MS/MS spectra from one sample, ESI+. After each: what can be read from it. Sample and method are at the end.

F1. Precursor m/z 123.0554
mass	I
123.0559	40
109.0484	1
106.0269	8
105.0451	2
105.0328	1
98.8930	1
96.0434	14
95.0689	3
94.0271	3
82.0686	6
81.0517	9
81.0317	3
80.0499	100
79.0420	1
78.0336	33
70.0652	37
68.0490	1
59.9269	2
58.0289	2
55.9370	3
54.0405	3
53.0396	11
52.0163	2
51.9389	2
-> Composition C6H7N2O+; not identified further. Class: Pyridines and derivatives. Retention 0.4 min.
Assigned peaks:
  53.0396 C4H5+ (C2H2N2O lost)
  78.0336 C5H4N+ (CH3NO lost)
  80.0499 C5H6N+ (HNCO lost)
  96.0434 C5H6NO+ (HCN lost)
  106.0269 C6H4NO+ (NH3 lost)
  123.0559 C6H7N2O+ precursor

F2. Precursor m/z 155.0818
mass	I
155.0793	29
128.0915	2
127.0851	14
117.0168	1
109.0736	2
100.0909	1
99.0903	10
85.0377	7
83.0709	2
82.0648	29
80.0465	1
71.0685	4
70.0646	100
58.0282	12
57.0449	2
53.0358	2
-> Cyclo-prolylglycine, O=C1NCC(=O)N2CCCC12 or a close isomer (C7H10N2O2, [M+H]+). Class: Carboxylic acids and derivatives. Retention 0.5 min.
Candidates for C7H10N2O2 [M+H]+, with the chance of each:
  Cyclo-prolylglycine, O=C1NCC(=O)N2CCCC12: 0.91
  other: 0.09
Assigned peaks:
  58.0282 C2H4NO+ (C5H7NO lost)
  70.0646 C4H8N+ (C3H3NO2 lost)
  82.0648 C5H8N+ (C2H3NO2 lost)
  85.0377 C3H5N2O+ (C4H6O lost)
  99.0903 C5H11N2+ (C2O2 lost)
  127.0851 C6H11N2O+ (CO lost)
  155.0793 C7H11N2O2+ precursor

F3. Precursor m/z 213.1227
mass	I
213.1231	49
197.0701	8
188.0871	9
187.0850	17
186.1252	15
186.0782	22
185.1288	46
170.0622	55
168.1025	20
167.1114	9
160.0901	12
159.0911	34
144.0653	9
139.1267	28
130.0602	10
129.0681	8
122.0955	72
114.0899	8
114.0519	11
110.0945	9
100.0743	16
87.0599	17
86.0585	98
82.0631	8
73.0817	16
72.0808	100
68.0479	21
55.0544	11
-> Ion C10H17N2O3+, likely [M+H]+ of C10H16N2O3; structure open. Class: Carboxylic acids and derivatives. Retention 0.7 min.
Candidates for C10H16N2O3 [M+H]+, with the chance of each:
  CC(C)C1NC(=O)C2CC(O)CN2C1=O: 0.48
  CC(C)C1NC(=O)C2C(O)CCN2C1=O: 0.06
  other: 0.46
Assigned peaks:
  55.0544 C4H7+ (C6H10N2O3 lost)
  68.0479 C4H6N+ (C6H11NO3 lost)
  72.0808 C4H10N+ (C6H7NO3 lost)
  86.0585 C4H8NO+ (C6H9NO2 lost)
  100.0743 C5H10NO+ (C5H7NO2 lost)
  110.0945 C7H12N+ (C3H5NO3 lost)
  114.0899 C6H12NO+ (C4H5NO2 lost)
  122.0955 C8H12N+ (C2H5NO3 lost)
  144.0653 C6H10NO3+ (C4H7N lost)
  159.0911 C10H11N2+ (3 H2O lost)
  168.1025 C9H14NO2+ (CH3NO lost)
  185.1288 C9H17N2O2+ (CO lost)
  213.1231 C10H17N2O3+ precursor

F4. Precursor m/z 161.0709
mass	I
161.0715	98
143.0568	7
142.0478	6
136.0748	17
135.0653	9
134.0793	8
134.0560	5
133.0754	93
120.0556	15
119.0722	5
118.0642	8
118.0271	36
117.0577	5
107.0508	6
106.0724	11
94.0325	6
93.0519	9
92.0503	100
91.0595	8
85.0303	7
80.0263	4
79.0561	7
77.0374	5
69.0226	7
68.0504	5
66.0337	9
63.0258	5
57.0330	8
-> Ion C9H9N2O+, likely [M+H]+ of C9H8N2O; structure open. Retention 0.8 min.
Candidates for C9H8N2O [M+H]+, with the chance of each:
  5-methyl-1H-1,6-naphthyridin-2-one, Cc1nccc2[nH]c(=O)ccc12: 0.25
  3-methyl-1H-quinoxalin-2-one, Cc1nc2ccccc2[nH]c1=O: 0.10
  other: 0.65
Assigned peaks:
  57.0330 C3H5O+ (C6H4N2 lost)
  66.0337 C4H4N+ (C5H5NO lost)
  68.0504 C4H6N+ (C5H3NO lost)
  77.0374 C6H5+ (C3H4N2O lost)
  92.0503 C6H6N+ (C3H3NO lost)
  118.0271 C7H4NO+ (C2H5N lost)
  118.0642 C8H8N+ (HNCO lost)
  133.0754 C8H9N2+ (CO lost)
  161.0715 C9H9N2O+ precursor

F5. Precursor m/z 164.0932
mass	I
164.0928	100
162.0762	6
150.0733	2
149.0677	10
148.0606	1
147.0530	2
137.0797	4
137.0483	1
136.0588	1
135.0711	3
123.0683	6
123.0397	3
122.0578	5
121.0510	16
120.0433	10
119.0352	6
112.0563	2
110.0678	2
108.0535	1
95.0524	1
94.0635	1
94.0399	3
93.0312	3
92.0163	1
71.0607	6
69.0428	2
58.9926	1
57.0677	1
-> C7H9N5, [M+H]+: 6-dimethylaminopurine or an isomer (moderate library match). CN(C)c1ncnc2[nH]cnc12. Compound class: Organoheterocyclic compounds > Imidazopyrimidines. Retention 0.9 min.
Assigned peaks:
  71.0607 C3H7N2+ (C4H3N3 lost)
  94.0399 C4H4N3+ (C3H6N2 lost)
  119.0352 C5H3N4+ (C2H7N lost)
  121.0510 C5H5N4+ (C2H5N lost)
  148.0606 C6H6N5+ (CH4 lost)
  164.0928 C7H10N5+ precursor

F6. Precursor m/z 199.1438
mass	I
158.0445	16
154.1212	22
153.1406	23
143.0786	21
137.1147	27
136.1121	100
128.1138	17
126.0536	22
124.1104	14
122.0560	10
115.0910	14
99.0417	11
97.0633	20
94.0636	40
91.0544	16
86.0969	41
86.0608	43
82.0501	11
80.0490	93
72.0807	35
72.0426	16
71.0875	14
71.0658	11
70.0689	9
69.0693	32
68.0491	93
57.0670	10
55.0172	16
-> Composition C10H19N2O2+; not identified further. Class: Carboxylic acids and derivatives. Possibly formed in the source. Retention 1.0 min.
Assigned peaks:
  55.0172 C3H3O+ (C7H16N2O lost)
  68.0491 C4H6N+ (C6H13NO2 lost)
  69.0693 C5H9+ (C5H10N2O2 lost)
  72.0426 C3H6NO+ (C7H13NO lost)
  72.0807 C4H10N+ (C6H9NO2 lost)
  80.0490 C5H6N+ (C5H13NO2 lost)
  86.0608 C4H8NO+ (C6H11NO lost)
  86.0969 C5H12N+ (C5H7NO2 lost)
  91.0544 C7H7+ (C3H12N2O2 lost)
  94.0636 C6H8N+ (C4H11NO2 lost)
  97.0633 C6H9O+ (C4H10N2O lost)
  124.1104 C8H14N+ (C2H5NO2 lost)
  126.0536 C6H8NO2+ (C4H11N lost)
  136.1121 C9H14N+ (CH5NO2 lost)
  154.1212 C9H16NO+ (CH3NO lost)

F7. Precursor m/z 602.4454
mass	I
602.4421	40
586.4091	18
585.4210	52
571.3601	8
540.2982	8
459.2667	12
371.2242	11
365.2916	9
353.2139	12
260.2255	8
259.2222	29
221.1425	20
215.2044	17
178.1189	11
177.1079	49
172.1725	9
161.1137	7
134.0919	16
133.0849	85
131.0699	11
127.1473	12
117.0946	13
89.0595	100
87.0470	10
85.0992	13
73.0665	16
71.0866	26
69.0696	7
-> Composition C29H64NO11+; not identified further. Class: Organooxygen compounds. Retention 2.2 min.
Assigned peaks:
  69.0696 C5H9+
  71.0866 C5H11+
  89.0595 C4H9O2+
  127.1473 C9H19+
  131.0699 C6H11O3+
  133.0849 C6H13O3+
  365.2916 C19H41O6+
  371.2242 C16H35O9+
  585.4210 C29H61O11+ (NH3 lost)
  586.4091 C28H60NO11+ (CH4 lost)
  602.4421 C29H64NO11+ precursor

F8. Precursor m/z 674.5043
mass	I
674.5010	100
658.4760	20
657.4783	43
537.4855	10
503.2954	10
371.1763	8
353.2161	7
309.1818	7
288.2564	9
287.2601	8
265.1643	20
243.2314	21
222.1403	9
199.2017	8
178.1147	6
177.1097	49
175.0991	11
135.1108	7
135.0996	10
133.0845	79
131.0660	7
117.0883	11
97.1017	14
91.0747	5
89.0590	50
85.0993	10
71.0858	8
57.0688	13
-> Composition C33H72NO12+; not identified further. Class: Organooxygen compounds. Retention 2.4 min.
Assigned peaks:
  57.0688 C4H9+
  71.0858 C5H11+
  85.0993 C6H13+
  89.0590 C4H9O2+
  91.0747 C4H11O2+
  97.1017 C7H13+
  133.0845 C6H13O3+
  135.0996 C6H15O3+
  243.2314 C15H31O2+
  265.1643 C12H25O6+
  309.1818 C21H25O2+
  353.2161 C16H33O8+
  657.4783 C33H69O12+ (NH3 lost)
  658.4760 C32H68NO12+ (CH4 lost)
  674.5010 C33H72NO12+ precursor

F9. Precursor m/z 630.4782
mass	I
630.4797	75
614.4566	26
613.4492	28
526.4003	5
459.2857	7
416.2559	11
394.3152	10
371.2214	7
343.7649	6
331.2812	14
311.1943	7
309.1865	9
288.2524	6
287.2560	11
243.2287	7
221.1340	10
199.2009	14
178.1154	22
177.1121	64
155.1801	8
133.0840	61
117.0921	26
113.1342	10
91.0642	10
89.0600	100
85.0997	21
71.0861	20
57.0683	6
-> Ion C31H68NO11+, likely [M+NH4]+ of C31H64O11; structure open. Class: Organooxygen compounds. Retention 2.4 min.
Candidates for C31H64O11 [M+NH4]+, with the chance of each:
  CCCCCCCCCCCOCCOCCOCCOCCOCCOCCOCCOCCOCCOCCO: 0.48
  other: 0.52
Assigned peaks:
  57.0683 C4H9+
  71.0861 C5H11+
  85.0997 C6H13+
  89.0600 C4H9O2+
  117.0921 C6H13O2+
  133.0840 C6H13O3+
  155.1801 C11H23+
  177.1121 C8H17O4+
  221.1340 C17H17+
  243.2287 C15H31O2+
  287.2560 C17H35O3+
  288.2524 C16H34NO3+
  309.1865 C21H25O2+
  331.2812 C19H39O4+
  394.3152 C20H44NO6+
  613.4492 C31H65O11+ (NH3 lost)
  630.4797 C31H68NO11+ precursor

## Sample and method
Sample origin: Antarctic bacteria
MS platform: Agilent QTOF
Medium: CGA
Treatment: untreated control
Data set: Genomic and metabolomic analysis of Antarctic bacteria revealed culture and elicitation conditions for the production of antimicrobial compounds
